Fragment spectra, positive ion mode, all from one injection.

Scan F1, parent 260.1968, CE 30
(70.0652, 2)
(84.0813, 100) <C5H10N+ (C7H16N2O3 lost)>
(86.0969, 5) <C5H12N+ (C7H14N2O3 lost)>
(101.1075, 5) <C5H13N2+ (C7H13NO3 lost)>
(104.1071, 37)
(105.1105, 7)
(106.1120, 8)
(116.0706, 2)
(124.9996, 2)
(127.0040, 3)
(128.0705, 5)
(129.1023, 20) <C6H13N2O+ (C6H13NO2 lost)>
(130.0865, 3) <C6H12NO2+ (C6H14N2O lost)>
(147.1129, 13) <C6H15N2O2+ (C6H11NO lost)>
(184.0735, 1)
(186.0780, 3)
(214.1070, 3)
(232.1180, 3)
(242.1022, 10)
(242.1852, 2)
(243.1704, 19) <C12H23N2O3+ (NH3 lost)>
(260.1969, 63) <C12H26N3O3+ (precursor)>
Formula C12H25N3O3, ion [M+H]+. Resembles H-Lys-Leu-OH (CC(C)CC(NC(=O)C(N)CCCCN)C(=O)O) but not peak for peak; possibly an isomer. The isomer Lysyl-Isoleucine (CCC(C)C(NC(=O)C(N)CCCCN)C(=O)O) fits about as well. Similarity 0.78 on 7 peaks. Observed at 481 s.

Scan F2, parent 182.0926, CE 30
(94.0655, 1)
(95.0607, 22) <C5H7N2+ (C3H5NO2 lost)>
(109.0760, 64) <C6H9N2+ (C2H3NO2 lost)>
(119.0604, 1)
(121.0760, 3) <C7H9N2+ (CH3NO2 lost)>
(136.0871, 38) <C7H10N3+ (CH2O2 lost)>
(138.1028, 6) <C7H12N3+ (CO2 lost)>
(147.0552, 1)
(165.0661, 1)
(182.0926, 100) <C8H12N3O2+ (precursor)>
Likely formula C8H11N3O2 ([M+H]+, ion C8H12N3O2+). Estimated probability 0.98. Observed at 484 s.
Chance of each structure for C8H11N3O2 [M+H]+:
CC1NC(C(=O)O)Cc2[nH]cnc21 (0.36)
CC1(C(=O)O)Cc2nc[nH]c2CN1 (0.10)
CC1(C(=O)O)NCCc2[nH]cnc21 (0.04)
Cn1cnc2c1CC(C(=O)O)NC2 (0.03)
not listed (0.47)

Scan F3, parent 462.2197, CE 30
(70.0652, 10) <C4H8N+>
(72.0809, 26) <C4H10N+>
(86.0969, 100) <C5H12N+>
(87.0557, 9) <C3H7N2O+>
(88.0397, 10) <C3H6NO2+>
(110.0715, 10) <C5H8N3+>
(118.0866, 5) <C5H12NO2+>
(143.0453, 7) <C5H7N2O3+>
(167.0462, 4) <C7H7N2O3+>
(173.1288, 4) <C8H17N2O2+>
(184.0720, 20) <C7H10N3O3+>
(185.0558, 12) <C7H9N2O4+>
(201.1239, 11) <C9H17N2O3+>
(202.0823, 22) <C7H12N3O4+>
(209.1765, 5) <C11H21N4+>
(213.0515, 5) <C8H9N2O5+>
(230.0773, 63) <C8H12N3O5+>
(233.1495, 17) <C10H21N2O4+>
(284.1259, 5)
(298.1391, 5) <C13H20N3O5+ (C5H12N2O4 lost)>
(315.1667, 8) <C13H23N4O5+ (C5H9NO4 lost)>
(343.1616, 65) <C14H23N4O6+ (C4H9NO3 lost)>
Likely formula C18H31N5O9 ([M+H]+, ion C18H32N5O9+). Likely class: Polypeptides. Estimated probability 0.94. Observed at 490 s.
Chance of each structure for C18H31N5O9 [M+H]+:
CCC(C)C(NC(=O)C(CC(=O)O)NC(=O)C(N)CC(N)=O)C(=O)NC(C(=O)O)C(C)O (in silico) (0.11)
not listed (0.89)

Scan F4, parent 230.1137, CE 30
(70.0289, 1)
(70.0652, 100) <C4H8N+ (C5H8N2O4 lost)>
(87.0556, 1)
(116.0706, 2)
(133.0608, 8) <C4H9N2O3+ (C5H7NO lost)>
(185.0556, 1)
(196.0606, 1)
(213.0504, 1)
(213.0871, 11) <C9H13N2O4+ (NH3 lost)>
(230.1136, 36) <C9H16N3O4+ (precursor)>
Ion formula C9H16N3O4+; adduct and structure open. Estimated probability 1.00. Observed at 488 s.

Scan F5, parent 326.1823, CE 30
(70.0652, 2)
(83.0611, 2)
(86.0970, 6) <C5H12N+>
(93.0449, 1)
(95.0610, 1)
(110.0713, 100) <C5H8N3+>
(118.0864, 1)
(136.0871, 6) <C7H10N3+ (C7H14N2O4 lost)>
(138.0665, 5) <C6H8N3O+ (C8H16N2O3 lost)>
(143.1181, 6) <C7H15N2O+ (C7H9N3O3 lost)>
(156.0769, 40) <C6H10N3O2+ (C8H14N2O2 lost)>
(164.0825, 3)
(166.0609, 1)
(181.1086, 19) <C8H13N4O+ (C6H11NO3 lost)>
(189.1236, 3)
(192.0770, 2)
(209.1035, 44) <C9H13N4O2+ (C5H11NO2 lost)>
(227.1145, 4)
(290.1609, 5) <C14H20N5O2+ (2 H2O lost)>
(291.1451, 4)
(308.1718, 7) <C14H22N5O3+ (H2O lost)>
(326.1820, 69) <C14H24N5O4+ (precursor)>
Likely formula C14H23N5O4 ([M+H]+, ion C14H24N5O4+). Likely class: Polypeptides. Estimated probability 0.99. Observed at 490 s.
Chance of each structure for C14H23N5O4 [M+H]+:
CC(NC(=O)C(N)Cc1cnc[nH]1)C(=O)NC(C(=O)O)C(C)C (0.45)
not listed (0.55)

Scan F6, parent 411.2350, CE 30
(70.0653, 1)
(86.0969, 23) <C5H12N+>
(110.0713, 100) <C5H8N3+>
(138.0663, 4) <C6H8N3O+>
(147.0765, 2)
(156.0768, 5) <C6H10N3O2+>
(157.1337, 12) <C8H17N2O+>
(166.0611, 4)
(181.1080, 5)
(185.1286, 1)
(192.0770, 1)
(209.1034, 17) <C9H13N4O2+>
(227.1140, 94) <C9H15N4O3+ (C9H16N2O2 lost)>
(251.1506, 2)
(259.1556, 1)
(265.1557, 2)
(304.1774, 11) <C15H22N5O2+ (C3H9NO3 lost)>
(322.1874, 34) <C15H24N5O3+ (C3H7NO2 lost)>
(340.1989, 5) <C15H26N5O4+ (C3H5NO lost)>
(376.1973, 5) <C18H26N5O4+ (H2O + NH3 lost)>
(393.2257, 4)
(411.2357, 78) <C18H31N6O5+ (precursor)>
Likely formula C18H30N6O5 ([M+H]+, ion C18H31N6O5+). Estimated probability 0.97. Observed at 485 s.
Chance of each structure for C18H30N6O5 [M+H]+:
CCC(C)C(NC(=O)C(C)N)C(=O)NC(Cc1cnc[nH]1)C(=O)NC(C)C(=O)O (in silico) (0.08)
CC(C)CC(NC(=O)C(C)N)C(=O)NC(Cc1cnc[nH]1)C(=O)NC(C)C(=O)O (in silico) (0.05)
not listed (0.87)

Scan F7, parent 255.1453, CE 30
(70.0651, 1) <C4H8N+ (C7H11N3O3 lost)>
(83.0610, 2) <C4H7N2+ (C7H12N2O3 lost)>
(93.0450, 1) <C5H5N2+ (C6H14N2O3 lost)>
(110.0712, 100) <C5H8N3+ (C6H11NO3 lost)>
(138.0664, 5) <C6H8N3O+ (C5H11NO2 lost)>
(156.0770, 8) <C6H10N3O2+ (C5H9NO lost)>
(164.1183, 4) <C9H14N3+ (C2H5NO3 lost)>
(209.1398, 14) <C10H17N4O+ (CH2O2 lost)>
(237.1347, 11) <C11H17N4O2+ (H2O lost)>
(255.1452, 54) <C11H19N4O3+ (precursor)>
[M+H]+ of C11H18N4O3. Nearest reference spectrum histidyl-dl-valine, CC(C)C(NC(=O)C(N)Cc1cnc[nH]1)C(=O)O; the fit is partial, so an isomer is as likely. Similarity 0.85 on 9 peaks. Observed at 491 s.

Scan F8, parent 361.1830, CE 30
(60.0447, 3) <C2H6NO+>
(60.0559, 2)
(70.0652, 10) <C4H8N+>
(86.0969, 2) <C5H12N+>
(100.0508, 5) <C3H6N3O+>
(102.0548, 1)
(112.0393, 2) <C5H6NO2+>
(112.0869, 4) <C5H10N3+>
(115.0866, 4) <C5H11N2O+>
(116.0706, 7) <C5H10NO2+>
(130.0499, 2) <C5H8NO3+>
(158.0927, 12) <C6H12N3O2+>
(169.0613, 2) <C7H9N2O3+ (C6H16N4O3 lost)>
(172.1079, 2) <C7H14N3O2+ (C6H11N3O4 lost)>
(173.0924, 2) <C7H13N2O3+ (C6H12N4O3 lost)>
(175.1193, 7) <C6H15N4O2+ (C7H10N2O4 lost)>
(198.0873, 2) <C8H12N3O3+ (C5H13N3O3 lost)>
(215.1140, 6) <C8H15N4O3+ (C5H10N2O3 lost)>
(256.1292, 3) <C11H18N3O4+ (C2H7N3O2 lost)>
(319.1607, 2) <C12H23N4O6+ (CH2N2 lost)>
(343.1708, 4)
(361.1816, 100) <C13H25N6O6+ (precursor)>
Ion formula probably C13H25N6O6+. Estimated probability 0.69. Observed at 483 s.

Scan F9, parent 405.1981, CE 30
(60.0446, 5) <C2H6NO+>
(70.0651, 1)
(84.0449, 7) <C4H6NO+>
(84.0813, 21) <C5H10N+>
(101.1075, 1) <C5H13N2+>
(102.0551, 27) <C4H8NO2+>
(112.0393, 4) <C5H6NO2+>
(129.1023, 24) <C6H13N2O+>
(130.0501, 5) <C5H8NO3+>
(130.0864, 16) <C6H12NO2+>
(147.1129, 17) <C6H15N2O2+>
(157.0972, 2) <C7H13N2O2+>
(199.0713, 2) <C8H11N2O4+>
(213.0877, 2) <C9H13N2O4+ (C7H16N2O4 lost)>
(222.1241, 1) <C11H16N3O2+ (C5H13NO6 lost)>
(240.1338, 4) <C11H18N3O3+ (C5H11NO5 lost)>
(241.0815, 2) <C10H13N2O5+ (C6H16N2O3 lost)>
(258.1451, 8) <C11H20N3O4+ (C5H9NO4 lost)>
(276.1558, 4) <C11H22N3O5+ (C5H7NO3 lost)>
(369.1769, 3) <C16H25N4O6+ (2 H2O lost)>
(387.1876, 10) <C16H27N4O7+ (H2O lost)>
(405.1981, 100) <C16H29N4O8+ (precursor)>
Likely formula C16H28N4O8 ([M+H]+, ion C16H29N4O8+). Estimated probability 1.00. Observed at 492 s.

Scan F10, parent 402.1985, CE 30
(70.0652, 42) <C4H8N+>
(72.0807, 4) <C4H10N+>
(74.0601, 7) <C3H8NO+>
(84.0811, 5) <C5H10N+>
(86.0971, 2)
(87.0559, 2)
(126.0548, 1)
(129.0663, 5) <C5H9N2O2+>
(129.1021, 5) <C6H13N2O+>
(130.0860, 2)
(143.0817, 7) <C6H11N2O2+>
(147.1131, 2)
(153.1024, 1)
(171.0766, 4) <C7H11N2O3+>
(181.0975, 3)
(187.1079, 100) <C8H15N2O3+>
(188.1035, 10) <C7H14N3O3+>
(200.1400, 1)
(209.0872, 2)
(216.0983, 9) <C8H14N3O4+ (C8H14N2O3 lost)>
(339.1667, 1)
(384.1873, 14) <C16H26N5O6+ (H2O lost)>
Likely formula C16H27N5O7 ([M+H]+, ion C16H28N5O7+). Estimated probability 1.00. Observed at 489 s.
Chance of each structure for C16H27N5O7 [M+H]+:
CC(NC(=O)C1CCCN1C(=O)C(NC(=O)C(N)CC(N)=O)C(C)O)C(=O)O (in silico) (0.18)
not listed (0.82)

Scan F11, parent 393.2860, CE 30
(70.0652, 3) <C4H8N+>
(72.0809, 8) <C4H10N+>
(84.0814, 7) <C5H10N+>
(86.0969, 4) <C5H12N+>
(98.0970, 7) <C6H12N+>
(100.0759, 9) <C5H10NO+>
(112.1121, 30) <C7H14N+>
(129.1387, 33) <C7H17N2+>
(133.0611, 3) <C4H9N2O3+>
(151.0757, 3) <C9H11O2+>
(155.1179, 14) <C8H15N2O+>
(169.1337, 11) <C9H17N2O+>
(171.1494, 5) <C9H19N2O+>
(173.1292, 4) <C8H17N2O2+>
(191.0703, 24) <C11H11O3+>
(201.1254, 3)
(214.1910, 5) <C11H24N3O+ (C10H13NO2 lost)>
(229.2029, 5) <C11H25N4O+ (C10H12O2 lost)>
(244.0930, 2)
(248.1285, 23) <C14H18NO3+ (C7H19N3 lost)>
(319.2020, 20) <C18H27N2O3+ (C3H10N2 lost)>
(393.2859, 100) <C21H37N4O3+ (precursor)>
Likely formula C21H36N4O3 ([M+H]+, ion C21H37N4O3+). Estimated probability 0.93. Observed at 489 s.
Chance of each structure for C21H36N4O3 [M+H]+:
COc1ccc(C=CC(=O)NCCCNCCCCNCCCN)cc1OC (in silico) (0.15)
not listed (0.85)

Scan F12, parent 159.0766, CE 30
(70.0652, 100) <C4H8N+ (C2H3NO3 lost)>
(86.0605, 4)
(96.0447, 1)
(97.0762, 1)
(113.0709, 75) <C5H9N2O+ (CH2O2 lost)>
(114.0550, 15) <C5H8NO2+ (CH3NO lost)>
(115.0866, 8) <C5H11N2O+ (CO2 lost)>
(116.0706, 4)
(142.0505, 1)
(159.0765, 25) <C6H11N2O3+ (precursor)>
Ion formula C6H11N2O3+; adduct and structure open. Likely class: Carboxylic acids and derivatives. Estimated probability 1.00. Observed at 489 s.

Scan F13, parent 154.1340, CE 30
(60.0810, 17) <C3H10N+ (C5H6N2 lost)>
(68.0496, 1)
(95.0607, 47) <C5H7N2+ (C3H9N lost)>
(154.1340, 100) <C8H16N3+ (precursor)>
Ion formula C8H16N3+; adduct and structure open. May be an in-source fragment. Estimated probability 1.00. Observed at 482 s.

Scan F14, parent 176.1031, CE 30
(70.0652, 52) <C4H8N+ (C2H6N2O3 lost)>
(97.0762, 1) <C5H9N2+ (CH5NO3 lost)>
(113.0709, 59) <C5H9N2O+ (CH5NO2 lost)>
(114.0550, 11) <C5H8NO2+ (CH6N2O lost)>
(115.0866, 17) <C5H11N2O+ (CH3NO2 lost)>
(116.0706, 10) <C5H10NO2+ from *CCCC(N)C(=O)O>
(130.0976, 3) <C5H12N3O+ (CH2O2 lost)>
(141.0662, 3) <C6H9N2O2+ (H2O + NH3 lost)>
(142.0502, 2)
(159.0766, 100) <C6H11N2O3+ (NH3 lost)>
(176.1033, 8) <C6H14N3O3+ (precursor)>
Citrulline, C6H13N3O3, [M+H]+, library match (level 2). SMILES NC(=O)NCCCC(N)C(=O)O. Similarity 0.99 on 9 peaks. Observed at 488 s.

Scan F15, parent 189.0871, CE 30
(68.0496, 7) <C4H6N+ (C3H7NO4 lost)>
(84.0814, 1)
(86.0605, 100) <C4H8NO+ (C3H5NO3 lost)>
(130.0863, 1)
(143.0819, 1)
(171.0768, 1)
(172.1332, 1)
(189.0871, 42) <C7H13N2O4+ (precursor)>
Ion formula C7H13N2O4+; adduct and structure open. Estimated probability 1.00. Observed at 482 s.

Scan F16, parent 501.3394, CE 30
(70.0653, 6) <C4H8N+>
(84.0449, 24) <C4H6NO+>
(84.0814, 12) <C5H10N+>
(86.0969, 35) <C5H12N+>
(101.0712, 19) <C4H9N2O+>
(129.0658, 15) <C5H9N2O2+>
(129.1024, 13) <C6H13N2O+>
(130.0862, 10) <C6H12NO2+>
(147.1125, 19) <C6H15N2O2+>
(196.1450, 26) <C10H18N3O+>
(197.1286, 19) <C10H17N2O2+>
(214.1557, 24) <C10H20N3O2+>
(224.1393, 11) <C11H18N3O2+>
(241.0827, 10)
(242.1513, 9)
(243.1096, 6) <C9H15N4O4+>
(244.0929, 10) <C9H14N3O5+>
(260.1963, 13) <C12H26N3O3+>
(369.1403, 16)
(483.3301, 25) <C23H43N6O5+ (H2O lost)>
(484.3130, 30) <C23H42N5O6+ (NH3 lost)>
(501.3400, 100) <C23H45N6O6+ (precursor)>
Likely formula C23H44N6O6 ([M+H]+, ion C23H45N6O6+). Estimated probability 0.98. Observed at 491 s.
Chance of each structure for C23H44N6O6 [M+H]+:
CC(C)CC(NC(=O)C(N)CCC(N)=O)C(=O)NC(CC(C)C)C(=O)NC(CCCCN)C(=O)O (in silico) (0.06)
CCC(C)C(NC(=O)C(N)CCC(N)=O)C(=O)NC(CC(C)C)C(=O)NC(CCCCN)C(=O)O (in silico) (0.05)
CCC(C)C(NC(=O)C(CC(C)C)NC(=O)C(N)CCC(N)=O)C(=O)NC(CCCCN)C(=O)O (in silico) (0.04)
not listed (0.85)

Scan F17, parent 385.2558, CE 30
(60.0559, 5)
(70.0652, 21) <C4H8N+>
(84.0813, 2) <C5H10N+>
(86.0969, 6) <C5H12N+>
(112.0871, 2) <C5H10N3+>
(114.1026, 2) <C5H12N3+>
(115.0863, 3) <C5H11N2O+>
(116.0708, 5) <C5H10NO2+>
(130.0972, 2) <C5H12N3O+>
(134.0272, 5)
(136.0619, 7)
(140.0823, 3) <C6H10N3O+>
(158.0927, 5) <C6H12N3O2+>
(175.1191, 32) <C6H15N4O2+>
(183.1498, 2) <C10H19N2O+>
(212.1395, 2) <C10H18N3O2+ (C7H15N3O2 lost)>
(255.1454, 10) <C11H19N4O3+ (C6H14N2O lost)>
(272.1720, 6) <C11H22N5O3+ (C6H11NO lost)>
(349.2358, 3) <C17H29N6O2+ (2 H2O lost)>
(367.2435, 2)
(368.2302, 2) <C17H30N5O4+ (NH3 lost)>
(385.2559, 100) <C17H33N6O4+ (precursor)>
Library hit: C(CCC(NC(=O)C1CCCN1C(=O)C(N)C(C)CC)C(=O)O)N=C(N)N; C17H32N6O4; [M+H]+. A positional isomer or stereoisomer could give the same spectrum. Observed at 491 s.

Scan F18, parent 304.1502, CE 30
(60.0447, 3)
(70.0652, 100) <C4H8N+>
(84.0812, 5) <C5H10N+>
(116.0707, 4)
(120.0657, 4)
(130.0861, 3)
(143.0311, 3)
(147.1131, 3)
(157.0972, 18) <C7H13N2O2+ (C5H9NO4 lost)>
(171.0758, 3)
(171.1132, 3)
(184.0581, 4)
(185.0923, 26) <C8H13N2O3+ (C4H9NO3 lost)>
(189.0868, 3)
(199.1083, 5) <C9H15N2O3+ (C3H7NO3 lost)>
(203.1032, 2)
(207.0975, 8) <C7H15N2O5+ (C5H7NO lost)>
(217.1186, 6) <C9H17N2O4+ (C3H5NO2 lost)>
(268.1294, 11) <C12H18N3O4+ (2 H2O lost)>
(286.0889, 4)
(286.1398, 9) <C12H20N3O5+ (H2O lost)>
(304.1515, 38) <C12H22N3O6+ (precursor)>
Likely formula C12H21N3O6 ([M+H]+, ion C12H22N3O6+). Estimated probability 0.98. Observed at 486 s.

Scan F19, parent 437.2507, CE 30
(70.0652, 24) <C4H8N+>
(86.0969, 10) <C5H12N+>
(110.0713, 18) <C5H8N3+>
(116.0704, 2)
(138.0664, 1)
(156.0769, 54) <C6H10N3O2+>
(157.1337, 8) <C8H17N2O+>
(162.1026, 1)
(166.0612, 4)
(185.1281, 2)
(191.1288, 1)
(207.1241, 3)
(235.1191, 42) <C11H15N4O2+>
(253.1296, 100) <C11H17N4O3+ (C9H16N2O2 lost)>
(282.1810, 1)
(366.2134, 1)
(419.2406, 1)
(437.2510, 40) <C20H33N6O5+ (precursor)>
Likely formula C20H32N6O5 ([M+H]+, ion C20H33N6O5+). Estimated probability 1.00. Observed at 490 s.
Chance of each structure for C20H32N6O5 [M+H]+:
CCC(C)C(NC(=O)C(C)N)C(=O)N1CCCC1C(=O)NC(Cc1cnc[nH]1)C(=O)O (in silico) (0.08)
CC(C)CC(NC(=O)C(C)N)C(=O)N1CCCC1C(=O)NC(Cc1cnc[nH]1)C(=O)O (in silico) (0.07)
not listed (0.85)

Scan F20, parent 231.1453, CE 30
(60.0559, 23)
(70.0652, 22) <C4H8N+ (C5H11N3O3 lost)>
(71.0686, 7)
(72.0808, 3) <C4H10N+ (C5H9N3O3 lost)>
(74.0599, 2)
(87.0794, 2)
(112.0867, 4) <C5H10N3+ (C4H9NO3 lost)>
(114.1026, 8) <C5H12N3+ (C4H7NO3 lost)>
(116.0705, 2) <C5H10NO2+ (C4H9N3O lost)>
(126.0914, 46) <C7H12NO+ (C2H7N3O2 lost)>
(128.1070, 17) <C7H14NO+ (C2H5N3O2 lost)>
(130.0975, 12) <C5H12N3O+ (C4H7NO2 lost)>
(152.1180, 2)
(158.0927, 5) <C6H12N3O2+ (C3H7NO lost)>
(170.1287, 2)
(172.0968, 14) <C8H14NO3+ (CH5N3 lost)>
(196.1082, 6)
(197.0923, 2)
(213.1344, 2) <C9H17N4O2+ (H2O lost)>
(214.0907, 2)
(214.1186, 9) <C9H16N3O3+ (NH3 lost)>
(231.1452, 100) <C9H19N4O3+ (precursor)>
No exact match. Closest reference: Octopine, CC(NC(CCCN=C(N)N)C(=O)O)C(=O)O ([M+H]+ 247.1401), shifted by -15.9949 (-O). Likely C9H18N4O3, observed as [M+H]+. Reads as one oxygen fewer (a deoxy form). Treat the relationship as a lead only. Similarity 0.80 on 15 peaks. Observed at 485 s.

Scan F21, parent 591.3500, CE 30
(70.0652, 28) <C4H8N+>
(84.0812, 10) <C5H10N+>
(86.0969, 9) <C5H12N+>
(101.1076, 3) <C5H13N2+>
(120.0809, 2)
(129.1022, 11) <C6H13N2O+>
(130.0862, 5) <C6H12NO2+>
(136.0759, 25) <C8H10NO+>
(141.1026, 4) <C7H13N2O+>
(147.1130, 15) <C6H15N2O2+>
(169.0974, 2) <C8H13N2O2+>
(208.0778, 2)
(208.1004, 1)
(209.1293, 1)
(226.1551, 9) <C11H20N3O2+>
(244.1658, 51) <C11H22N3O3+>
(249.1600, 21) <C14H21N2O2+>
(258.1100, 2)
(277.1544, 6) <C15H21N2O3+>
(315.2026, 14) <C14H27N4O4+>
(348.1929, 2) <C18H26N3O4+>
(591.3503, 100) <C29H47N6O7+ (precursor)>
Likely formula C29H46N6O7 ([M+H]+, ion C29H47N6O7+). Estimated probability 1.00. Observed at 480 s.

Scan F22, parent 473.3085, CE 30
(70.0652, 3) <C4H8N+>
(72.0809, 16) <C4H10N+>
(84.0813, 9) <C5H10N+>
(86.0969, 14) <C5H12N+>
(110.0714, 2) <C5H8N3+>
(127.0870, 4) <C6H11N2O+>
(129.1023, 14) <C6H13N2O+>
(130.0865, 7) <C6H12NO2+>
(141.1021, 6) <C7H13N2O+>
(147.1130, 12) <C6H15N2O2+>
(169.0974, 6) <C8H13N2O2+>
(186.1239, 32) <C8H16N3O2+>
(187.1076, 2) <C8H15N2O3+>
(200.1394, 4) <C9H18N3O2+>
(214.1185, 14) <C9H16N3O3+>
(228.1341, 2) <C10H18N3O3+>
(242.1865, 3) <C12H24N3O2+>
(246.1808, 2) <C11H24N3O3+>
(260.1972, 15) <C12H26N3O3+>
(327.2032, 7) <C15H27N4O4+ (C6H14N2O2 lost)>
(456.2826, 7) <C21H38N5O6+ (NH3 lost)>
(473.3085, 100) <C21H41N6O6+ (precursor)>
Likely formula C21H40N6O6 ([M+H]+, ion C21H41N6O6+). Likely class: Polypeptides. Estimated probability 0.99. Observed at 491 s.
Chance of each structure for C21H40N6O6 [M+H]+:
CC(C)CC(NC(=O)C(NC(=O)C(N)CC(N)=O)C(C)C)C(=O)NC(CCCCN)C(=O)O (in silico) (0.09)
CCC(C)C(NC(=O)C(NC(=O)C(N)CC(N)=O)C(C)C)C(=O)NC(CCCCN)C(=O)O (in silico) (0.04)
not listed (0.87)

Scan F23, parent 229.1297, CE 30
(70.0652, 79) <C4H8N+ (C5H9N3O3 lost)>
(72.0809, 4)
(84.0811, 2)
(86.0717, 4) <C3H8N3+ (C6H9NO3 lost)>
(86.0970, 1)
(114.0662, 95) <C4H8N3O+ (C5H9NO2 lost)>
(116.0706, 44) <C5H10NO2+ (C4H7N3O lost)>
(138.1030, 1)
(166.0978, 20) <C8H12N3O+ (CH5NO2 lost)>
(184.1085, 8) <C8H14N3O2+ (CH3NO lost)>
(209.2525, 1)
(211.1188, 4) <C9H15N4O2+ (H2O lost)>
(212.1033, 6) <C9H14N3O3+ (NH3 lost)>
(229.1298, 100) <C9H17N4O3+ (precursor)>
N(delta)-(5-Methyl-4-oxo-2-imidazolin-2-yl)ornithine, C9H16N4O3, [M+H]+, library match (level 2). SMILES CC1N=C(NCCCC(N)C(=O)O)NC1=O Alternative with the same formula: Cc1[nH]c(NCCCC(N)C(=O)O)nc1O. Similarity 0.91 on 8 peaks. Observed at 493 s.

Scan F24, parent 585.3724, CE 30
(65.0385, 3) <C5H5+>
(70.0652, 17) <C4H8N+>
(72.0809, 1) <C4H10N+>
(84.0813, 1) <C5H10N+>
(86.0969, 16) <C5H12N+>
(110.0715, 1) <C5H8N3+>
(112.0869, 3) <C5H10N3+>
(115.0867, 3) <C5H11N2O+>
(116.0707, 1) <C5H10NO2+>
(129.1022, 2) <C6H13N2O+>
(140.0820, 5) <C6H10N3O+>
(158.0926, 4) <C6H12N3O2+>
(173.1287, 19) <C8H17N2O2+>
(175.1190, 7) <C6H15N4O2+>
(201.1235, 11) <C9H17N2O3+>
(212.1392, 2) <C10H18N3O2+>
(230.1502, 1) <C10H20N3O3+>
(244.1665, 2) <C11H22N3O3+>
(255.1453, 13) <C11H19N4O3+>
(272.1721, 5) <C11H22N5O3+>
(541.3427, 2)
(585.3718, 100) <C26H49N8O7+ (precursor)>
Likely formula C26H48N8O7 ([M+H]+, ion C26H49N8O7+). Estimated probability 0.97. Observed at 492 s.

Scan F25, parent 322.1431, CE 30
(56.0498, 3)
(70.0651, 5) <C4H8N+>
(84.0449, 30) <C4H6NO+>
(84.0813, 100) <C5H10N+>
(86.0605, 2)
(86.0969, 5) <C5H12N+>
(101.0712, 3)
(110.0714, 2)
(120.0808, 5) <C8H10N+>
(130.0499, 3)
(145.0610, 3)
(159.0766, 3)
(175.1187, 4)
(185.0925, 2)
(190.0967, 2)
(209.0016, 3)
(213.0877, 4) <C9H13N2O4+ (C3H11NOS lost)>
(230.1137, 52) <C9H16N3O4+ (C3H8OS lost)>
(258.1450, 87) <C11H20N3O4+ (CH4OS lost)>
(277.0866, 4)
(305.1614, 2)
(322.1429, 75) <C12H24N3O5S+ (precursor)>
Ion formula C12H24N3O5S+; adduct and structure open. Estimated probability 0.94. Observed at 489 s.

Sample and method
Instrument: Thermo Q Exactive HF hybrid Orbitrap
Run type: pooled QC
Run details: material: Feces; chromatography: HILIC; XBridge BEH Amide (100 x 2.1mm,2.5um)
Project: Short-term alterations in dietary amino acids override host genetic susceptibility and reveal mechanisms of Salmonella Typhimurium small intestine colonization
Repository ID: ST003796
